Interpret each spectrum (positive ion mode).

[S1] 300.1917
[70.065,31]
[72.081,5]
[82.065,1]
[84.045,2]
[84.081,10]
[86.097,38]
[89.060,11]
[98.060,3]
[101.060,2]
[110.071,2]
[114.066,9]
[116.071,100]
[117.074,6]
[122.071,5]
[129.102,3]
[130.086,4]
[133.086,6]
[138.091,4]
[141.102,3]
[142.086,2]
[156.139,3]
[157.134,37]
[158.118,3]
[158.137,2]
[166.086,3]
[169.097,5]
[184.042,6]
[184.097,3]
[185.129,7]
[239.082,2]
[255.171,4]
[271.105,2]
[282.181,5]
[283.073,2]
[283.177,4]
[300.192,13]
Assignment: C14H26N3O4+; most likely C14H25N3O4 as [M+H]+. No structure assigned. Likely class: Carboxylic acids and derivatives. Observed at 95 s.
Structure candidates for C14H25N3O4 [M+H]+, most likely first: Ala-Ile-Pro, CCC(C)C(NC(=O)C(C)N)C(=O)N1CCCC1C(=O)O, p=50% | Ala-Leu-Pro, CC(C)CC(NC(=O)C(C)N)C(=O)N1CCCC1C(=O)O, p=4% | Leu-Ala-Pro, CC(C)CC(N)C(=O)NC(C)C(=O)N1CCCC1C(=O)O, p=3% | other, p=43%
Peak assignments: 70.065: C4H8N+ | 72.081: C4H10N+ | 84.081: C5H10N+ | 86.097: C5H12N+ | 114.066: C4H8N3O+ | 116.071: C5H10NO2+ | 122.071: C6H8N3+ | 157.134: C8H17N2O+ | 169.097: C8H13N2O2+ | 185.129: C9H17N2O2+ | 282.181: C14H24N3O3+ | 300.192: precursor

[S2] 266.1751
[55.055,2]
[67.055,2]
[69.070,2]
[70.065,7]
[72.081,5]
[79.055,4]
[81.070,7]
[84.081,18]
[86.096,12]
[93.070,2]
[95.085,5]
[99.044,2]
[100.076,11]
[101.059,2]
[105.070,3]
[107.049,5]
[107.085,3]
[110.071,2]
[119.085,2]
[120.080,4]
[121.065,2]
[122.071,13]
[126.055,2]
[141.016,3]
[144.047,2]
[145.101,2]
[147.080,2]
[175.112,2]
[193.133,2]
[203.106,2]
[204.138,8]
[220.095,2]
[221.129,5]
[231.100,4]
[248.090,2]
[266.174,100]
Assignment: The ion is C15H24NO3+. Observed at 126 s.
Peak assignments: 55.055: C4H7+ | 67.055: C5H7+ | 69.070: C5H9+ | 79.055: C6H7+ | 81.070: C6H9+ | 93.070: C7H9+ | 95.085: C7H11+ | 99.044: C5H7O2+ | 101.059: C5H9O2+ | 105.070: C8H9+ | 107.049: C7H7O+ | 107.085: C8H11+ | 119.085: C9H11+ | 121.065: C8H9O+ | 145.101: C11H13+ | 147.080: C10H11O+ | 175.112: C12H15O+ | 203.106: C13H15O2+ | 204.138: C13H18NO+ | 266.174: precursor

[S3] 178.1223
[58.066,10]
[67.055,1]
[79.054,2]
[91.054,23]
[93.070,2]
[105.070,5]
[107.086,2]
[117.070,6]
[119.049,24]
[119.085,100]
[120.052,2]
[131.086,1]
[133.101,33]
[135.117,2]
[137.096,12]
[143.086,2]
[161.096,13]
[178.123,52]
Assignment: The ion is C11H16NO+. Observed at 135 s.
Peak assignments: 58.066: C3H8N+ | 91.054: C7H7+ | 105.070: C8H9+ | 117.070: C9H9+ | 119.049: C8H7O+ | 119.085: C9H11+ | 137.096: C9H13O+ | 161.096: C11H13O+ | 178.123: precursor

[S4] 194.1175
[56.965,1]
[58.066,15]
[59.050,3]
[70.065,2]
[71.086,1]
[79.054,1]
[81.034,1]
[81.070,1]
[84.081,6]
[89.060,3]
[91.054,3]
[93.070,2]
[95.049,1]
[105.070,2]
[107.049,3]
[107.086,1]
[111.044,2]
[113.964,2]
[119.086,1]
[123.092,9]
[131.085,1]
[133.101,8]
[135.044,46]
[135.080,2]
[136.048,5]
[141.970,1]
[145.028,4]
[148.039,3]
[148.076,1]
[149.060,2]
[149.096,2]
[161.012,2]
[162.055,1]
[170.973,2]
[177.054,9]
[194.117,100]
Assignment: The ion is C11H16NO2+. Observed at 96 s.
Peak assignments: 58.066: C3H8N+ | 59.050: C3H7O+ | 70.065: C4H8N+ | 84.081: C5H10N+ | 91.054: C7H7+ | 105.070: C8H9+ | 107.049: C7H7O+ | 111.044: C6H7O2+ | 135.044: C8H7O2+ | 135.080: C9H11O+ | 149.060: C9H9O2+ | 149.096: C10H13O+ | 194.117: precursor

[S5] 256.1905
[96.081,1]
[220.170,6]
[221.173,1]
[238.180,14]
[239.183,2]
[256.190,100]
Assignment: C14H26NO3+; most likely C14H25NO3 as [M+H]+. No structure assigned. Observed at 106 s.
Peak assignments: 96.081: C6H10N+ | 220.170: C14H22NO+ | 238.180: C14H24NO2+ | 256.190: precursor

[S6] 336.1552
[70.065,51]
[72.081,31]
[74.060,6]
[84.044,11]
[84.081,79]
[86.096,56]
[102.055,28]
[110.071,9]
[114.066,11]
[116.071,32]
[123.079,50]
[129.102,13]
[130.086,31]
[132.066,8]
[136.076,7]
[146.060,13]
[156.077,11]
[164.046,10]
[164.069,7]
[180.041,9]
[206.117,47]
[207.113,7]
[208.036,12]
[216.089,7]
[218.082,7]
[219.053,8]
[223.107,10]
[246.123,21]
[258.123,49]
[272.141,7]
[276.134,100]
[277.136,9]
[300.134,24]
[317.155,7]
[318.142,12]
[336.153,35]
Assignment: Best ion formula, uncertain: C16H22N3O5+. Observed at 85 s.
Peak assignments: 70.065: C4H8N+ | 72.081: C4H10N+ | 74.060: C3H8NO+ | 84.044: C4H6NO+ | 84.081: C5H10N+ | 86.096: C5H12N+ | 102.055: C4H8NO2+ | 110.071: C5H8N3+ | 114.066: C4H8N3O+ | 116.071: C5H10NO2+ | 123.079: C6H9N3+• | 129.102: C6H13N2O+ | 130.086: C6H12NO2+ | 132.066: C5H10NO3+ | 136.076: C8H10NO+ | 146.060: C9H8NO+ | 156.077: C6H10N3O2+ | 164.046: C7H6N3O2+ | 180.041: C7H6N3O3+ | 206.117: C12H16NO2+ | 207.113: C11H15N2O2+ | 208.036: C8H6N3O4+ | 218.082: C12H12NO3+ | 223.107: C11H15N2O3+ | 246.123: C13H16N3O2+ | 258.123: C14H16N3O2+ | 276.134: C14H18N3O3+ | 300.134: C16H18N3O3+ | 336.153: precursor

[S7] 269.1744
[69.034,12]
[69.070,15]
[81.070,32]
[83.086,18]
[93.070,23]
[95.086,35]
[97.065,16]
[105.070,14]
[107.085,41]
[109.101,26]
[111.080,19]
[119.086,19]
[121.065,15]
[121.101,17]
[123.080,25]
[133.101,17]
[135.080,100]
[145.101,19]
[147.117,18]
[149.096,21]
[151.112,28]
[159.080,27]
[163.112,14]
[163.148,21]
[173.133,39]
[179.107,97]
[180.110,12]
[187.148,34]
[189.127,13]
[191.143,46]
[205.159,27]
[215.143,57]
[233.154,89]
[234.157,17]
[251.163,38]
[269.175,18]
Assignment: C15H25O4+; most likely C15H24O4 as [M+H]+. No structure assigned. Observed at 148 s.
Structure candidates for C15H24O4 [M+H]+, most likely first: Deoxydihydro-artemisinin, CC1CCC2C(C)C(O)OC3OC4(C)CCC1C32O4, p=10% | CC1CCC2C(C)COC3OC4(C)CCC1C32OO4, p=3% | other, p=87%
Peak assignments: 69.034: C4H5O+ | 69.070: C5H9+ | 81.070: C6H9+ | 83.086: C6H11+ | 93.070: C7H9+ | 95.086: C7H11+ | 97.065: C6H9O+ | 105.070: C8H9+ | 107.085: C8H11+ | 109.101: C8H13+ | 111.080: C7H11O+ | 119.086: C9H11+ | 121.065: C8H9O+ | 123.080: C8H11O+ | 135.080: C9H11O+ | 145.101: C11H13+ | 147.117: C11H15+ | 149.096: C10H13O+ | 151.112: C10H15O+ | 163.112: C11H15O+ | 163.148: C12H19+ | 173.133: C13H17+ | 179.107: C11H15O2+ | 187.148: C14H19+ | 189.127: C13H17O+ | 191.143: C13H19O+ | 205.159: C14H21O+ | 215.143: C15H19O+ | 233.154: C15H21O2+ | 251.163: C15H23O3+ | 269.175: precursor

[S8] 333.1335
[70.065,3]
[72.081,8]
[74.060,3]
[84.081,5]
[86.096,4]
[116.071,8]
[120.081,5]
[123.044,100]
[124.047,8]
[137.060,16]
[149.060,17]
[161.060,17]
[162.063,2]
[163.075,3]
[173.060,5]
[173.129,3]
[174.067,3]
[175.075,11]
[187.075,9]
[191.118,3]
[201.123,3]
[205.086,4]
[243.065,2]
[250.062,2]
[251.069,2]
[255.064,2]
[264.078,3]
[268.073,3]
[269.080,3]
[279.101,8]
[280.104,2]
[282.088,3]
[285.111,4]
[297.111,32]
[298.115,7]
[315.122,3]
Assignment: C18H21O6+; most likely C18H20O6 as [M+H]+. No structure assigned. Observed at 118 s.
Peak assignments: 123.044: C7H7O2+ | 137.060: C8H9O2+ | 149.060: C9H9O2+ | 161.060: C10H9O2+ | 173.060: C11H9O2+ | 175.075: C11H11O2+ | 187.075: C12H11O2+ | 279.101: C18H15O3+ | 285.111: C17H17O4+ | 297.111: C18H17O4+

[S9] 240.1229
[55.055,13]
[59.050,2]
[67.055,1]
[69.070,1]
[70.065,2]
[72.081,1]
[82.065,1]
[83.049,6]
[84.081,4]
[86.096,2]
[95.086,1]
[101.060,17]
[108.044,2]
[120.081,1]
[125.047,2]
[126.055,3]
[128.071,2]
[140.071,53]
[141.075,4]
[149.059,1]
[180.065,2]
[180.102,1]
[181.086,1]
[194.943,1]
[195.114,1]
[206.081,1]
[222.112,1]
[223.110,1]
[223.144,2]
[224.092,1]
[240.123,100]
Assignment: The ion is C12H18NO4+. Observed at 79 s.
Structure candidates for C12H17NO4 [M+H]+, most likely first: CCc1c(O)c(=O)ccn1CCCCC(=O)O (in silico), p=17% | other, p=83%
Peak assignments: 55.055: C4H7+ | 83.049: C5H7O+ | 84.081: C5H10N+ | 101.060: C5H9O2+ | 126.055: C6H8NO2+ | 140.071: C7H10NO2+ | 240.123: precursor

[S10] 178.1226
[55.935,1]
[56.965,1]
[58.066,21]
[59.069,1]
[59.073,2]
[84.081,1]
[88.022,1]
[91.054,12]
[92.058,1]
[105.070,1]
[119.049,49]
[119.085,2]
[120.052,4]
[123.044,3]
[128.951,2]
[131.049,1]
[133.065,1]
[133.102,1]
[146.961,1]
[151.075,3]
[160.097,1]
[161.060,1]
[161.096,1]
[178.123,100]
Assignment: The ion is C11H16NO+. Likely class: Benzene and substituted derivatives. Observed at 114 s.
Structure candidates for C11H16NO [M]+, most likely first: (3-formylphenyl)methyl-trimethylazanium, C[N+](C)(C)Cc1cccc(C=O)c1, p=34% | (2-formylphenyl)methyl-trimethylazanium, C[N+](C)(C)Cc1ccccc1C=O, p=27% | trimethyl(phenacyl)azanium, C[N+](C)(C)CC(=O)c1ccccc1, p=16% | (4-formylphenyl)methyl-trimethylazanium, C[N+](C)(C)Cc1ccc(C=O)cc1, p=4% | other, p=19%
Peak assignments: 58.066: C3H8N+ | 91.054: C7H7+ | 119.049: C8H7O+ | 178.123: precursor

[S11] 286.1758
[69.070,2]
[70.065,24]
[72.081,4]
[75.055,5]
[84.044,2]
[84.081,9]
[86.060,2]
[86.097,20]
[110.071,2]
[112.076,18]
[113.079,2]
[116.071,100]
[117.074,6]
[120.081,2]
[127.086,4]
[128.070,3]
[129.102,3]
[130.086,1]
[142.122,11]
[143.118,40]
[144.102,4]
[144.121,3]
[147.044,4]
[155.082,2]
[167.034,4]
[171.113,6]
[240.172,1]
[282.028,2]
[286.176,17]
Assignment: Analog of Valylproline (CC(C)C(N)C(=O)N1CCCC1C(=O)O); mass difference +71.0371, +C3H5NO. Ion C13H24N3O4+, neutral C13H23N3O4. The link is tentative. Observed at 90 s.
Peak assignments: 70.065: C4H8N+ | 72.081: C4H10N+ | 84.044: C4H6NO+ | 84.081: C5H10N+ | 86.097: C5H12N+ | 116.071: C5H10NO2+ | 127.086: C6H11N2O+ | 129.102: C6H13N2O+ | 130.086: C6H12NO2+ | 143.118: C7H15N2O+ | 155.082: C7H11N2O2+ | 286.176: precursor

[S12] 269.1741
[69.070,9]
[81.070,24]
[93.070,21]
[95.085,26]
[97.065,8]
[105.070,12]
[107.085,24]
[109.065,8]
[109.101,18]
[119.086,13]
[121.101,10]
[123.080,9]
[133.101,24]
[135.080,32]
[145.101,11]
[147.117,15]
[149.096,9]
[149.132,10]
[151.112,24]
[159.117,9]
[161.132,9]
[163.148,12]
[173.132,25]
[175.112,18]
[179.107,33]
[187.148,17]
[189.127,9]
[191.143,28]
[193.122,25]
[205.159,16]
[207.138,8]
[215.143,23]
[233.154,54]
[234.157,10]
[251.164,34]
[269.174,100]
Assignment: The ion is C15H25O4+. Observed at 117 s.
Peak assignments: 69.070: C5H9+ | 81.070: C6H9+ | 93.070: C7H9+ | 95.085: C7H11+ | 97.065: C6H9O+ | 105.070: C8H9+ | 107.085: C8H11+ | 109.065: C7H9O+ | 109.101: C8H13+ | 119.086: C9H11+ | 123.080: C8H11O+ | 135.080: C9H11O+ | 145.101: C11H13+ | 147.117: C11H15+ | 149.096: C10H13O+ | 149.132: C11H17+ | 151.112: C10H15O+ | 159.117: C12H15+ | 161.132: C12H17+ | 163.148: C12H19+ | 173.132: C13H17+ | 175.112: C12H15O+ | 179.107: C11H15O2+ | 187.148: C14H19+ | 189.127: C13H17O+ | 191.143: C13H19O+ | 193.122: C12H17O2+ | 205.159: C14H21O+ | 207.138: C13H19O2+ | 215.143: C15H19O+ | 233.154: C15H21O2+ | 251.164: C15H23O3+ | 269.174: precursor

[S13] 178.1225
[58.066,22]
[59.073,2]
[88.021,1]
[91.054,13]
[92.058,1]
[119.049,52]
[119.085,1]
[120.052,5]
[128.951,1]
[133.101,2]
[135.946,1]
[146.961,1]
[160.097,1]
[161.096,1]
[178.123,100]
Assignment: The ion is C11H16NO+. Likely class: Benzene and substituted derivatives. Observed at 125 s.
Peak assignments: 58.066: C3H8N+ | 91.054: C7H7+ | 119.049: C8H7O+ | 178.123: precursor

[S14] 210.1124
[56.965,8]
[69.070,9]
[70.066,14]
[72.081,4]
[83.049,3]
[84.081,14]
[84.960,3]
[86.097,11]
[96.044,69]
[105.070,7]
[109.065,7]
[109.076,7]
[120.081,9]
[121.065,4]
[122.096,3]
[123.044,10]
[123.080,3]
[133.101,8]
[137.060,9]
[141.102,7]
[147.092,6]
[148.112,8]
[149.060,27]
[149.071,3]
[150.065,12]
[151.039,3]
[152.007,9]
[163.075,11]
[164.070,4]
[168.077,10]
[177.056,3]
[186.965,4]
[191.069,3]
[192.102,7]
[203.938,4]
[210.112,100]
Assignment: The ion is C11H16NO3+. Observed at 77 s.
Peak assignments: 69.070: C5H9+ | 70.066: C4H8N+ | 72.081: C4H10N+ | 83.049: C5H7O+ | 84.081: C5H10N+ | 86.097: C5H12N+ | 96.044: C5H6NO+ | 105.070: C8H9+ | 109.065: C7H9O+ | 120.081: C8H10N+ | 121.065: C8H9O+ | 122.096: C8H12N+ | 123.044: C7H7O2+ | 123.080: C8H11O+ | 137.060: C8H9O2+ | 148.112: C10H14N+ | 149.060: C9H9O2+ | 151.039: C8H7O3+ | 163.075: C10H11O2+ | 164.070: C9H10NO2+ | 192.102: C11H14NO2+ | 210.112: precursor

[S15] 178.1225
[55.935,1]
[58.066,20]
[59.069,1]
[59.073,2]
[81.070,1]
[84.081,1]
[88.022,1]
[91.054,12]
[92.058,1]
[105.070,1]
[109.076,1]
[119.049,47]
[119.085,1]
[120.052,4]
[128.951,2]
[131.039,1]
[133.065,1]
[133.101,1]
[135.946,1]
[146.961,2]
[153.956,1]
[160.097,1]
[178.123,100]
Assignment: The ion is C11H16NO+. Likely class: Benzene and substituted derivatives. Observed at 93 s.
Structure candidates for C11H16NO [M]+, most likely first: (3-formylphenyl)methyl-trimethylazanium, C[N+](C)(C)Cc1cccc(C=O)c1, p=34% | (2-formylphenyl)methyl-trimethylazanium, C[N+](C)(C)Cc1ccccc1C=O, p=27% | trimethyl(phenacyl)azanium, C[N+](C)(C)CC(=O)c1ccccc1, p=16% | (4-formylphenyl)methyl-trimethylazanium, C[N+](C)(C)Cc1ccc(C=O)cc1, p=4% | other, p=19%
Peak assignments: 58.066: C3H8N+ | 91.054: C7H7+ | 119.049: C8H7O+ | 178.123: precursor

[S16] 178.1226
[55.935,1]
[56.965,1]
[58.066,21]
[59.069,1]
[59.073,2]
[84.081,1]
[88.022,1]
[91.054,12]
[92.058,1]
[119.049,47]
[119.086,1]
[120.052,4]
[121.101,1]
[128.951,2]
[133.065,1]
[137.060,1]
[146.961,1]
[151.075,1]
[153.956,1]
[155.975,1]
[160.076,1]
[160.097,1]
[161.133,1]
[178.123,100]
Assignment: The ion is C11H16NO+. Likely class: Benzene and substituted derivatives. Observed at 103 s.
Structure candidates for C11H16NO [M]+, most likely first: (3-formylphenyl)methyl-trimethylazanium, C[N+](C)(C)Cc1cccc(C=O)c1, p=18% | (2-formylphenyl)methyl-trimethylazanium, C[N+](C)(C)Cc1ccccc1C=O, p=18% | trimethyl(phenacyl)azanium, C[N+](C)(C)CC(=O)c1ccccc1, p=16% | (4-formylphenyl)methyl-trimethylazanium, C[N+](C)(C)Cc1ccc(C=O)cc1, p=4% | other, p=44%
Peak assignments: 58.066: C3H8N+ | 91.054: C7H7+ | 119.049: C8H7O+ | 178.123: precursor

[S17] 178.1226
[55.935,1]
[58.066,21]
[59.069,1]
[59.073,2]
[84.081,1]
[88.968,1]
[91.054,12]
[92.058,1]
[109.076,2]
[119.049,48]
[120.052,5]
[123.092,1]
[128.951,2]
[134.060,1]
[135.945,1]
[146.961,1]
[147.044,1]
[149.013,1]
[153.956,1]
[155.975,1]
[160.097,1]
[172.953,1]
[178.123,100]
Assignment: The ion is C11H16NO+. Likely class: Benzene and substituted derivatives. Observed at 82 s.
Structure candidates for C11H16NO [M]+, most likely first: (3-formylphenyl)methyl-trimethylazanium, C[N+](C)(C)Cc1cccc(C=O)c1, p=34% | (2-formylphenyl)methyl-trimethylazanium, C[N+](C)(C)Cc1ccccc1C=O, p=27% | trimethyl(phenacyl)azanium, C[N+](C)(C)CC(=O)c1ccccc1, p=16% | (4-formylphenyl)methyl-trimethylazanium, C[N+](C)(C)Cc1ccc(C=O)cc1, p=4% | other, p=19%
Peak assignments: 58.066: C3H8N+ | 91.054: C7H7+ | 119.049: C8H7O+ | 178.123: precursor

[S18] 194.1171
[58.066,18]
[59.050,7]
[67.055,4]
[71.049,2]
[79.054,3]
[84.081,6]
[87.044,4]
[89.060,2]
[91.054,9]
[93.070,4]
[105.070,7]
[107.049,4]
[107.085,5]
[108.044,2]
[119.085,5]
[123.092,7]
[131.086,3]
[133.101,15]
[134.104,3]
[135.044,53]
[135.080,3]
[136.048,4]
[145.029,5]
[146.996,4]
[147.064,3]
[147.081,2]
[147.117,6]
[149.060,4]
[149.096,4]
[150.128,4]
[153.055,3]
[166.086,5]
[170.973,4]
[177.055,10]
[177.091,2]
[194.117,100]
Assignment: The ion is C11H16NO2+. Observed at 109 s.
Peak assignments: 58.066: C3H8N+ | 59.050: C3H7O+ | 67.055: C5H7+ | 71.049: C4H7O+ | 79.054: C6H7+ | 84.081: C5H10N+ | 87.044: C4H7O2+ | 91.054: C7H7+ | 93.070: C7H9+ | 105.070: C8H9+ | 107.049: C7H7O+ | 107.085: C8H11+ | 108.044: C6H6NO+ | 119.085: C9H11+ | 131.086: C10H11+ | 135.044: C8H7O2+ | 135.080: C9H11O+ | 147.081: C10H11O+ | 149.060: C9H9O2+ | 149.096: C10H13O+ | 150.128: C10H16N+ | 166.086: C9H12NO2+ | 177.091: C11H13O2+ | 194.117: precursor

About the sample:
Organism or sample type: Mus musculus
Mass spectrometer: Q Exactive
Preparation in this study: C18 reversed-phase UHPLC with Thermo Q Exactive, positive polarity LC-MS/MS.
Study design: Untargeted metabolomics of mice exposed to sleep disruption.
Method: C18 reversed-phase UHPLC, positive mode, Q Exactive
Strain: C57BL/6N
Treatment: sleep disruption (group not specified)
Data set: ONR MouseStudy
Keywords: Sleep disruption
